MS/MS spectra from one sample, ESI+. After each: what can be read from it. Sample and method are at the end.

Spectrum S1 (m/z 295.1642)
86.0968 (100, C5H12N+), 87.0971 (14), 123.0772 (8), 130.0837 (7), 163.0468 (8), 165.0539 (9, C9H9O3+), 182.0919 (10), 199.0399 (8), 201.0039 (8), 293.1715 (8)
Assignment: C15H23N2O4+; most likely C15H22N2O4 as [M+H]+. No structure assigned. Retention time: 125 s.
Ranked candidates for C15H22N2O4 [M+H]+: H-Leu-Tyr-OH, CC(C)CC(N)C(=O)NC(Cc1ccc(O)cc1)C(=O)O 0.30 | Ile-Tyr, CCC(C)C(N)C(=O)NC(Cc1ccc(O)cc1)C(=O)O 0.25 | other 0.45

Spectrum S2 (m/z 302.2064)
86.0963 (60, C5H12N+), 87.0980 (13), 143.1168 (100, C7H15N2O+), 144.1199 (14), 171.1121 (73, C8H15N2O2+), 180.1035 (16), 183.0979 (11), 242.1292 (10), 280.0579 (10), 302.2060 (37, C14H28N3O4+ (precursor))
Assignment: C14H28N3O4+; most likely C14H27N3O4 as [M+H]+. No structure assigned. Retention time: 147 s.
Ranked candidates for C14H27N3O4 [M+H]+: Val-Ala-Ile, CCC(C)C(NC(=O)C(C)NC(=O)C(N)C(C)C)C(=O)O 0.13 | Gly-Ile-Ile, CCC(C)C(NC(=O)C(NC(=O)CN)C(C)CC)C(=O)O 0.12 | Gly-Leu-Ile, CCC(C)C(NC(=O)C(CC(C)C)NC(=O)CN)C(=O)O 0.08 | Gly-Ile-Leu, CCC(C)C(NC(=O)CN)C(=O)NC(CC(C)C)C(=O)O 0.07 | Ala-Val-Ile, CCC(C)C(NC(=O)C(NC(=O)C(C)N)C(C)C)C(=O)O 0.04 | other 0.56

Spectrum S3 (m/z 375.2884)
95.0849 (14, C7H11+), 147.1159 (10, C11H15+), 175.1458 (6), 197.1005 (6), 215.1783 (6, C16H23+), 247.1691 (6, C16H23O2+), 275.2030 (6), 339.2711 (30), 357.2786 (100, C24H37O2+ (H2O lost)), 358.2838 (26)
Assignment: Composition C24H39O3+; not identified further. Likely class: Steroids and steroid derivatives. Retention time: 229 s.

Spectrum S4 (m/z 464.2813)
81.0668 (12), 107.0892 (14), 126.0204 (34, C2H8NO3S+), 161.1323 (8, C12H17+), 201.1680 (8), 314.1368 (8), 321.2547 (9, C24H33+), 339.2683 (15), 384.2263 (9), 464.2805 (100, C26H42NO4S+ (precursor))
Assignment: Composition C26H42NO4S+; not identified further. Retention time: 294 s.

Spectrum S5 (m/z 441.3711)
95.0854 (30, C7H11+), 161.1309 (19, C12H17+), 163.1487 (26), 203.1792 (31, C15H23+), 217.1934 (18, C16H25+), 221.1913 (30), 247.2073 (20), 423.3630 (71, C30H47O+ (H2O lost)), 424.3667 (33), 441.3726 (100, C30H49O2+ (precursor))
Assignment: Composition C30H49O2+; not identified further. Retention time: 335 s.

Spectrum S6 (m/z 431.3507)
123.0799 (5, C8H11O+), 151.0750 (62, C9H11O2+), 177.0910 (9, C11H13O2+), 191.1068 (11, C12H15O2+), 203.1047 (5, C13H15O2+), 217.1196 (7), 221.1156 (11, C13H17O3+), 293.2925 (5), 413.3419 (16, C28H45O2+ (H2O lost)), 431.3529 (100, C28H47O3+ (precursor))
Assignment: Composition C28H47O3+; not identified further. Likely class: Prenol lipids. Retention time: 348 s.

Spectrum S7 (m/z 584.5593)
83.0857 (10, C6H11+), 280.2957 (12), 281.3015 (9), 298.3098 (34, C19H40NO+), 316.3194 (14, C19H42NO2+), 548.5428 (19), 564.5475 (11), 566.5461 (100, C36H72NO3+ (H2O lost)), 567.5522 (35), 584.5570 (62, C36H74NO4+ (precursor))
Assignment: C36H74NO4+; most likely C36H73NO4 as [M+H]+. No structure assigned. Likely class: Sphingolipids. Retention time: 572 s.

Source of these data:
Organism: Homo sapiens
MS platform: maXis
Sample metadata: material: feces; extract: methanol-water (1:1); clinical group: liver cirrhosis; method: reverse phase C18, ESI positive, maXis II
Title: twin study
Tags: fecal, NAFLD, twins
Accession: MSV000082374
